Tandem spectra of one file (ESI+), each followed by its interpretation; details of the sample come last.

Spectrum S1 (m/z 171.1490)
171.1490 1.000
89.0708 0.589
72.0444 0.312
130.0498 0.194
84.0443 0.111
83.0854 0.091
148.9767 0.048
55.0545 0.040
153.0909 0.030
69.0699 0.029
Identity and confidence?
C9H19N2O+; most likely C9H18N2O as [M+H]+. No structure assigned. It comes off at 504 s.
Structure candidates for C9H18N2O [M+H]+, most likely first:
- 3-Cyclohexyl-1,1-dimethylurea, CN(C)C(=O)NC1CCCCC1, p=0.14
- none of these, p=0.86
Peak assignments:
- 171.1490 = C9H19N2O+ precursor
- 89.0708 = C3H9N2O+ loss of C6H10
- 84.0443 = C4H6NO+ loss of C5H13N
- 83.0854 = C6H11+ loss of C3H8N2O
- 72.0444 = C3H6NO+ loss of C6H13N
- 69.0699 = C5H9+
- 55.0545 = C4H7+

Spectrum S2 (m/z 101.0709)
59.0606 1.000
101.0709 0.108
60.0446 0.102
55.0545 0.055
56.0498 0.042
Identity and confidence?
C4H9N2O+; most likely C4H8N2O as [M+H]+. No structure assigned. It comes off at 507 s.
Peak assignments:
- 101.0709 = C4H9N2O+ precursor
- 60.0446 = C2H6NO+ loss of C2H3N
- 59.0606 = C2H7N2+ loss of C2H2O
- 56.0498 = C3H6N+ loss of CH3NO

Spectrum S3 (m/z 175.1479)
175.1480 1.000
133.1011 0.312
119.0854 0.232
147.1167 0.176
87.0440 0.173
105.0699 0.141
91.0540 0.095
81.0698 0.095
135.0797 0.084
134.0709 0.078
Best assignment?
Composition C13H19+; not identified further. Possibly formed in the source. It comes off at 508 s.
Peak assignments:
- 175.1480 = C13H19+ precursor
- 147.1167 = C11H15+ loss of C2H4
- 133.1011 = C10H13+ loss of C3H6
- 119.0854 = C9H11+ loss of C4H8
- 105.0699 = C8H9+ loss of C5H10
- 91.0540 = C7H7+ loss of C6H12
- 81.0698 = C6H9+ loss of C7H10

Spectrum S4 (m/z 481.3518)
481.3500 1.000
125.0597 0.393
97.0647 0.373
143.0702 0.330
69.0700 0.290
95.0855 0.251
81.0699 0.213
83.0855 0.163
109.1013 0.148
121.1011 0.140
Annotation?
Best ion formula, uncertain: C28H49O6+. Possibly formed in the source. It comes off at 508 s.
Peak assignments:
- 481.3500 = C28H49O6+ precursor
- 143.0702 = C7H11O3+
- 125.0597 = C7H9O2+
- 121.1011 = C9H13+
- 109.1013 = C8H13+
- 97.0647 = C6H9O+
- 95.0855 = C7H11+
- 83.0855 = C6H11+
- 81.0699 = C6H9+
- 69.0700 = C5H9+

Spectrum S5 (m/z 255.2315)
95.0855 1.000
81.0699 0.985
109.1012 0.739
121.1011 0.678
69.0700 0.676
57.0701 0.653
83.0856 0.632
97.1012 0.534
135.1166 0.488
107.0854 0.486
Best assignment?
Composition C16H31O2+; not identified further. It comes off at 509 s.
Peak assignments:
- 135.1166 = C10H15+
- 121.1011 = C9H13+
- 109.1012 = C8H13+
- 107.0854 = C8H11+
- 97.1012 = C7H13+
- 95.0855 = C7H11+
- 83.0856 = C6H11+
- 81.0699 = C6H9+
- 69.0700 = C5H9+
- 57.0701 = C4H9+

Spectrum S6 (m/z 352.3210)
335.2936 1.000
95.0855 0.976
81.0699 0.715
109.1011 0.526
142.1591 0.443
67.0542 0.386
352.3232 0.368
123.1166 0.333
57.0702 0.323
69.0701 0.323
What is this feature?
Composition C22H42NO2+; not identified further. It comes off at 509 s.
Peak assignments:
- 352.3232 = C22H42NO2+ precursor
- 335.2936 = C22H39O2+ loss of NH3
- 123.1166 = C9H15+
- 109.1011 = C8H13+
- 95.0855 = C7H11+
- 81.0699 = C6H9+
- 69.0701 = C5H9+
- 67.0542 = C5H7+
- 57.0702 = C4H9+

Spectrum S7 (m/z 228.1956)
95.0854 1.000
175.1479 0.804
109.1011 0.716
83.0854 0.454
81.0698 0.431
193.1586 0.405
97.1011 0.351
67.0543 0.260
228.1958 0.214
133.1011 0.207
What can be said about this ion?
Composition C13H26NO2+; not identified further. It comes off at 509 s.
Peak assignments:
- 228.1958 = C13H26NO2+ precursor
- 193.1586 = C13H21O+ loss of H2O + NH3
- 175.1479 = C13H19+ loss of 2 H2O + NH3
- 133.1011 = C10H13+ loss of C3H13NO2
- 109.1011 = C8H13+
- 97.1011 = C7H13+
- 95.0854 = C7H11+
- 83.0854 = C6H11+
- 81.0698 = C6H9+
- 67.0543 = C5H7+

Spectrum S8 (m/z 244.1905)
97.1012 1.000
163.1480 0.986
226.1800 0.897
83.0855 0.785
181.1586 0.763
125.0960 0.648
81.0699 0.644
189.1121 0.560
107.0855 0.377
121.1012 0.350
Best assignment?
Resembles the [M+H]+ spectrum of Brassylic acid (O=C(O)CCCCCCCCCCCC(=O)O, m/z 245.1747); the precursor differs by +HN -O. So [M+H]+ of C13H25NO3. Reads as O replaced by NH (such as acid to amide). The link is tentative. It comes off at 513 s.
Peak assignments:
- 226.1800 = C13H24NO2+ loss of H2O
- 181.1586 = C12H21O+ loss of CH5NO2
- 163.1480 = C12H19+ loss of CH7NO3
- 121.1012 = C9H13+
- 107.0855 = C8H11+
- 97.1012 = C7H13+
- 83.0855 = C6H11+
- 81.0699 = C6H9+

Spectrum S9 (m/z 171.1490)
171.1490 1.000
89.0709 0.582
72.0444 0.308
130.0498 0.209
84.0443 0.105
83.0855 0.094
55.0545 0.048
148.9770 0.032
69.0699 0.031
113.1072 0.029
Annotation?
C9H19N2O+; most likely C9H18N2O as [M+H]+. No structure assigned. It comes off at 514 s.
Structure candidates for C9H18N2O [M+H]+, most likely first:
- 3-Cyclohexyl-1,1-dimethylurea, CN(C)C(=O)NC1CCCCC1, p=0.14
- none of these, p=0.86
Peak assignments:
- 171.1490 = C9H19N2O+ precursor
- 113.1072 = C6H13N2+ loss of C3H6O
- 89.0709 = C3H9N2O+ loss of C6H10
- 84.0443 = C4H6NO+ loss of C5H13N
- 83.0855 = C6H11+ loss of C3H8N2O
- 72.0444 = C3H6NO+ loss of C6H13N
- 69.0699 = C5H9+
- 55.0545 = C4H7+

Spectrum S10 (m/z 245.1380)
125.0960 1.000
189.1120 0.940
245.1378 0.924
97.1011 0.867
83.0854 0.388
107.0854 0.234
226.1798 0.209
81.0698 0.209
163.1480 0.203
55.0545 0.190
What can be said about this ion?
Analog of Diethyl 2-methyl-3-oxosuccinate (CCOC(=O)C(=O)C(C)C(=O)OCC); mass difference +42.0470, +C3H6. Ion C12H21O5+, neutral C12H20O5. The formula is firmer than the structure. It comes off at 515 s.
Peak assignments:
- 245.1378 = C12H21O5+ precursor
- 189.1120 = C9H17O4+ loss of C3H4O
- 107.0854 = C8H11+
- 97.1011 = C7H13+
- 83.0854 = C6H11+
- 81.0698 = C6H9+
- 55.0545 = C4H7+

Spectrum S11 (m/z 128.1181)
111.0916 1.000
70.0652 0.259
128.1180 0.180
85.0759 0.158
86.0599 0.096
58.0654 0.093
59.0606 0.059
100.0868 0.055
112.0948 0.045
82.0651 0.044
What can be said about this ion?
Composition C6H14N3+; not identified further. It comes off at 515 s.
Structure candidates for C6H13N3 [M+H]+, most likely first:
- 2-(2-methyl-4,5-dihydroimidazol-1-yl)ethanamine, CC1=NCCN1CCN, p=0.10
- none of these, p=0.90
Peak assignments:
- 128.1180 = C6H14N3+ precursor
- 111.0916 = C6H11N2+ loss of NH3
- 100.0868 = C4H10N3+ loss of C2H4
- 85.0759 = C4H9N2+ loss of C2H5N
- 82.0651 = C5H8N+ loss of CH6N2
- 70.0652 = C4H8N+ loss of C2H6N2
- 59.0606 = C2H7N2+ loss of C4H7N
- 58.0654 = C3H8N+ loss of C3H6N2

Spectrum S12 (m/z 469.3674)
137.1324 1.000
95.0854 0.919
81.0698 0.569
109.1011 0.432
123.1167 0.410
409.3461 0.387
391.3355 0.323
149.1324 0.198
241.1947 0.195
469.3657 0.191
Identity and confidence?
Composition C31H49O3+; not identified further. It comes off at 516 s.
Peak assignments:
- 469.3657 = C31H49O3+ precursor
- 409.3461 = C29H45O+ loss of C2H4O2
- 391.3355 = C29H43+ loss of C2H6O3
- 241.1947 = C18H25+
- 149.1324 = C11H17+
- 137.1324 = C10H17+
- 123.1167 = C9H15+
- 109.1011 = C8H13+
- 95.0854 = C7H11+
- 81.0698 = C6H9+

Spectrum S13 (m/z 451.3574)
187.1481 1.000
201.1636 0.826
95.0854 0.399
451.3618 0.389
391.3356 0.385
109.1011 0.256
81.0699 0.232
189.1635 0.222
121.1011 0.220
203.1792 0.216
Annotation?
Composition C31H47O2+; not identified further. It comes off at 516 s.
Peak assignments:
- 451.3618 = C31H47O2+ precursor
- 391.3356 = C29H43+ loss of C2H4O2
- 203.1792 = C15H23+
- 201.1636 = C15H21+
- 189.1635 = C14H21+
- 187.1481 = C14H19+
- 121.1011 = C9H13+
- 109.1011 = C8H13+
- 95.0854 = C7H11+
- 81.0699 = C6H9+

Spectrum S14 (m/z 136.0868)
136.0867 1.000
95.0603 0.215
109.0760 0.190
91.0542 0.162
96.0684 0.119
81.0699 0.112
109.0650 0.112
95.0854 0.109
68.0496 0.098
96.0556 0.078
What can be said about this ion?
Composition C7H10N3+; not identified further. It comes off at 519 s.
Peak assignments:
- 136.0867 = C7H10N3+ precursor
- 109.0760 = C6H9N2+ loss of HCN
- 96.0556 = C4H6N3+ loss of C3H4
- 95.0603 = C5H7N2+ loss of C2H3N
- 81.0699 = C6H9+ loss of CHN3
- 68.0496 = C4H6N+ loss of C3H4N2

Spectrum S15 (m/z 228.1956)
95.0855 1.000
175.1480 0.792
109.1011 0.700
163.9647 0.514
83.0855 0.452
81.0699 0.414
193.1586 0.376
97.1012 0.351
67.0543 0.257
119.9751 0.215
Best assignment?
Composition C13H26NO2+; not identified further. It comes off at 520 s.
Peak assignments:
- 193.1586 = C13H21O+ loss of H2O + NH3
- 175.1480 = C13H19+ loss of 2 H2O + NH3
- 109.1011 = C8H13+
- 97.1012 = C7H13+
- 95.0855 = C7H11+
- 83.0855 = C6H11+
- 81.0699 = C6H9+
- 67.0543 = C5H7+

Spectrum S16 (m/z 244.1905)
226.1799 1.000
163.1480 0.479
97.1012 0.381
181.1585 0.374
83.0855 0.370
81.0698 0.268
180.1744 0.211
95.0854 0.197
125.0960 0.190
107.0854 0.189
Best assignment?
C13H26NO3+; most likely C13H25NO3 as [M+H]+. No structure assigned. It comes off at 523 s.
Structure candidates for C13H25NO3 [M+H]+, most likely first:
- 13-amino-13-oxotridecanoic acid, NC(=O)CCCCCCCCCCCC(=O)O (in silico), p=0.14
- none of these, p=0.86
Peak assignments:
- 226.1799 = C13H24NO2+ loss of H2O
- 181.1585 = C12H21O+ loss of CH5NO2
- 180.1744 = C12H22N+ loss of CH2O2 + H2O
- 163.1480 = C12H19+ loss of CH7NO3
- 107.0854 = C8H11+
- 97.1012 = C7H13+
- 95.0854 = C7H11+
- 83.0855 = C6H11+
- 81.0698 = C6H9+

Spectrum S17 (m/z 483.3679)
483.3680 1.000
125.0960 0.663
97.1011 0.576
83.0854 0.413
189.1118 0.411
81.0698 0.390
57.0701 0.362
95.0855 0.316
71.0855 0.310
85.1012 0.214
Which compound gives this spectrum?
Composition C28H51O6+; not identified further. Possibly formed in the source. It comes off at 525 s.
Peak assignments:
- 483.3680 = C28H51O6+ precursor
- 189.1118 = C9H17O4+
- 97.1011 = C7H13+
- 95.0855 = C7H11+
- 85.1012 = C6H13+
- 83.0854 = C6H11+
- 81.0698 = C6H9+
- 71.0855 = C5H11+
- 57.0701 = C4H9+

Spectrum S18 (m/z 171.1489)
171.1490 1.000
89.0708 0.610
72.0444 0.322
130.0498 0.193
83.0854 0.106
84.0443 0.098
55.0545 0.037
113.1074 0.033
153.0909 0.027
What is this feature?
C9H19N2O+; most likely C9H18N2O as [M+H]+. No structure assigned. It comes off at 526 s.
Structure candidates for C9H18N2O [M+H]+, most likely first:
- 3-Cyclohexyl-1,1-dimethylurea, CN(C)C(=O)NC1CCCCC1, p=0.14
- none of these, p=0.86
Peak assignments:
- 171.1490 = C9H19N2O+ precursor
- 113.1074 = C6H13N2+ loss of C3H6O
- 89.0708 = C3H9N2O+ loss of C6H10
- 84.0443 = C4H6NO+ loss of C5H13N
- 83.0854 = C6H11+ loss of C3H8N2O
- 72.0444 = C3H6NO+ loss of C6H13N
- 55.0545 = C4H7+

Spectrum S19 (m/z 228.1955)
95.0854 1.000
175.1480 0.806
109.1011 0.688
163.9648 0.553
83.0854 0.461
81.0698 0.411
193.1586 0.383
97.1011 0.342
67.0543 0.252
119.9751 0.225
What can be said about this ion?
Composition C13H26NO2+; not identified further. It comes off at 531 s.
Peak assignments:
- 193.1586 = C13H21O+ loss of H2O + NH3
- 175.1480 = C13H19+ loss of 2 H2O + NH3
- 109.1011 = C8H13+
- 97.1011 = C7H13+
- 95.0854 = C7H11+
- 83.0854 = C6H11+
- 81.0698 = C6H9+
- 67.0543 = C5H7+

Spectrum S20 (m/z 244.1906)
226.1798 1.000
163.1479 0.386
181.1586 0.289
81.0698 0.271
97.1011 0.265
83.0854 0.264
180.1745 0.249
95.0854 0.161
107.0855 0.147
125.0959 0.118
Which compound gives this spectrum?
C13H26NO3+; most likely C13H25NO3 as [M+H]+. No structure assigned. It comes off at 534 s.
Structure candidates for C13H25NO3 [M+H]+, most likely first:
- 13-amino-13-oxotridecanoic acid, NC(=O)CCCCCCCCCCCC(=O)O (in silico), p=0.21
- none of these, p=0.79
Peak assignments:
- 226.1798 = C13H24NO2+ loss of H2O
- 181.1586 = C12H21O+ loss of CH5NO2
- 180.1745 = C12H22N+ loss of CH2O2 + H2O
- 163.1479 = C12H19+ loss of CH7NO3
- 107.0855 = C8H11+
- 97.1011 = C7H13+
- 95.0854 = C7H11+
- 83.0854 = C6H11+
- 81.0698 = C6H9+

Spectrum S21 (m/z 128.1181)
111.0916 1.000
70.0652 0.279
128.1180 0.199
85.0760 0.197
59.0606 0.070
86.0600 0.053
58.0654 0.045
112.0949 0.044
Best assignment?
Composition C6H14N3+; not identified further. It comes off at 536 s.
Structure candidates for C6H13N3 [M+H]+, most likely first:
- 2-(2-methyl-4,5-dihydroimidazol-1-yl)ethanamine, CC1=NCCN1CCN, p=0.10
- none of these, p=0.90
Peak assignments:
- 128.1180 = C6H14N3+ precursor
- 111.0916 = C6H11N2+ loss of NH3
- 85.0760 = C4H9N2+ loss of C2H5N
- 70.0652 = C4H8N+ loss of C2H6N2
- 59.0606 = C2H7N2+ loss of C4H7N
- 58.0654 = C3H8N+ loss of C3H6N2

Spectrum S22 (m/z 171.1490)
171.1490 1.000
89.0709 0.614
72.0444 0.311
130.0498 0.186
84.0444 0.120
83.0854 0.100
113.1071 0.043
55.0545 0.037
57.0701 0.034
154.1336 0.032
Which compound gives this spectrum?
C9H19N2O+; most likely C9H18N2O as [M+H]+. No structure assigned. It comes off at 537 s.
Structure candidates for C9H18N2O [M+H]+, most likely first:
- 3-Cyclohexyl-1,1-dimethylurea, CN(C)C(=O)NC1CCCCC1, p=0.14
- none of these, p=0.86
Peak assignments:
- 171.1490 = C9H19N2O+ precursor
- 113.1071 = C6H13N2+ loss of C3H6O
- 89.0709 = C3H9N2O+ loss of C6H10
- 84.0444 = C4H6NO+ loss of C5H13N
- 83.0854 = C6H11+ loss of C3H8N2O
- 72.0444 = C3H6NO+ loss of C6H13N
- 57.0701 = C4H9+
- 55.0545 = C4H7+

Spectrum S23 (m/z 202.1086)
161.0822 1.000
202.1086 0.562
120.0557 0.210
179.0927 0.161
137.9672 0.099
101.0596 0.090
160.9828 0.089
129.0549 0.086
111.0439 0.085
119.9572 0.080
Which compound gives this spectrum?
Composition C10H12N5+; not identified further. It comes off at 537 s.
Peak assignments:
- 202.1086 = C10H12N5+ precursor
- 161.0822 = C8H9N4+ loss of C2H3N
- 120.0557 = C6H6N3+ loss of C4H6N2

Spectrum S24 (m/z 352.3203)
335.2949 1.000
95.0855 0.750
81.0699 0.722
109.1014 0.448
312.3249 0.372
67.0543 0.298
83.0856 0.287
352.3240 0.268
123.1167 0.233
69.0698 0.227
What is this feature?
Composition C22H42NO2+; not identified further. It comes off at 539 s.
Peak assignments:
- 352.3240 = C22H42NO2+ precursor
- 335.2949 = C22H39O2+ loss of NH3
- 123.1167 = C9H15+
- 109.1014 = C8H13+
- 95.0855 = C7H11+
- 83.0856 = C6H11+
- 81.0699 = C6H9+
- 69.0698 = C5H9+
- 67.0543 = C5H7+

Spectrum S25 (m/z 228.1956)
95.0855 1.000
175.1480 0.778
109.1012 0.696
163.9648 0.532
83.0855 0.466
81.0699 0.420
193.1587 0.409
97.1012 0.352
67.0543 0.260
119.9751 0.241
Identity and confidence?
Composition C13H26NO2+; not identified further. It comes off at 542 s.
Peak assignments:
- 193.1587 = C13H21O+ loss of H2O + NH3
- 175.1480 = C13H19+ loss of 2 H2O + NH3
- 109.1012 = C8H13+
- 97.1012 = C7H13+
- 95.0855 = C7H11+
- 83.0855 = C6H11+
- 81.0699 = C6H9+
- 67.0543 = C5H7+

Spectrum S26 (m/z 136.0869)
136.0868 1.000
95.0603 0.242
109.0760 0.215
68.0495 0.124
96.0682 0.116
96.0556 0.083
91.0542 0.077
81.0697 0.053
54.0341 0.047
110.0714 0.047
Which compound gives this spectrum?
Composition C7H10N3+; not identified further. It comes off at 542 s.
Peak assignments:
- 136.0868 = C7H10N3+ precursor
- 110.0714 = C5H8N3+ loss of C2H2
- 109.0760 = C6H9N2+ loss of HCN
- 96.0556 = C4H6N3+ loss of C3H4
- 95.0603 = C5H7N2+ loss of C2H3N
- 81.0697 = C6H9+ loss of CHN3
- 68.0495 = C4H6N+ loss of C3H4N2
- 54.0341 = C3H4N+ loss of C4H6N2

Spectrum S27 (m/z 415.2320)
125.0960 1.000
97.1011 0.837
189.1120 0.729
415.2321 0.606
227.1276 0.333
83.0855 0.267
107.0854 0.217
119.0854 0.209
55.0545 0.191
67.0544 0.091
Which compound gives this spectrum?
Composition C21H35O8+; not identified further. It comes off at 545 s.
Peak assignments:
- 415.2321 = C21H35O8+ precursor
- 227.1276 = C12H19O4+
- 189.1120 = C9H17O4+
- 119.0854 = C9H11+
- 107.0854 = C8H11+
- 97.1011 = C7H13+
- 83.0855 = C6H11+
- 67.0544 = C5H7+
- 55.0545 = C4H7+

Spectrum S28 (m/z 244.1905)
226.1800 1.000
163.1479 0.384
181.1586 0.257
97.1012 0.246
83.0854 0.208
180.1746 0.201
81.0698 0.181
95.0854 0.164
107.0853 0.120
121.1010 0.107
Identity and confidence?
C13H26NO3+; most likely C13H25NO3 as [M+H]+. No structure assigned. It comes off at 545 s.
Structure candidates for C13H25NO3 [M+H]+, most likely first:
- 12-formamidododecanoic acid, O=CNCCCCCCCCCCCC(=O)O, p=0.16
- N-Undecanoylglycine, CCCCCCCCCCC(=O)NCC(=O)O, p=0.09
- 13-amino-13-oxotridecanoic acid, NC(=O)CCCCCCCCCCCC(=O)O (in silico), p=0.03
- none of these, p=0.72
Peak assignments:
- 226.1800 = C13H24NO2+ loss of H2O
- 181.1586 = C12H21O+ loss of CH5NO2
- 180.1746 = C12H22N+ loss of CH2O2 + H2O
- 163.1479 = C12H19+ loss of CH7NO3
- 121.1010 = C9H13+
- 107.0853 = C8H11+
- 97.1012 = C7H13+
- 95.0854 = C7H11+
- 83.0854 = C6H11+
- 81.0698 = C6H9+

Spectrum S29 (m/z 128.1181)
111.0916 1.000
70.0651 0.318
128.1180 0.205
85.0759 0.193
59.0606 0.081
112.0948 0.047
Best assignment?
Composition C6H14N3+; not identified further. It comes off at 547 s.
Structure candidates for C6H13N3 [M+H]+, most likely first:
- 2-(2-methyl-4,5-dihydroimidazol-1-yl)ethanamine, CC1=NCCN1CCN, p=0.10
- none of these, p=0.90
Peak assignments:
- 128.1180 = C6H14N3+ precursor
- 111.0916 = C6H11N2+ loss of NH3
- 85.0759 = C4H9N2+ loss of C2H5N
- 70.0651 = C4H8N+ loss of C2H6N2
- 59.0606 = C2H7N2+ loss of C4H7N

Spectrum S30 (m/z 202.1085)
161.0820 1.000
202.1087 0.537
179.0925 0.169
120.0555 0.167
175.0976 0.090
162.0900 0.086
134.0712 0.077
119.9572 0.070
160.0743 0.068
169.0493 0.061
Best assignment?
Composition C10H12N5+; not identified further. It comes off at 550 s.
Peak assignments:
- 202.1087 = C10H12N5+ precursor
- 175.0976 = C9H11N4+ loss of HCN
- 161.0820 = C8H9N4+ loss of C2H3N
- 134.0712 = C7H8N3+ loss of C3H4N2
- 120.0555 = C6H6N3+ loss of C4H6N2

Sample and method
Source given for the study: built environment
Instrument: Q Exactive
Study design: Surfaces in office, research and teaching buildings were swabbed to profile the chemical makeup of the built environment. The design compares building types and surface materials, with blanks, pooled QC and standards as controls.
Extract: 50% ethanol
Method: C18 positive ESI Q Exactive Plus
Study: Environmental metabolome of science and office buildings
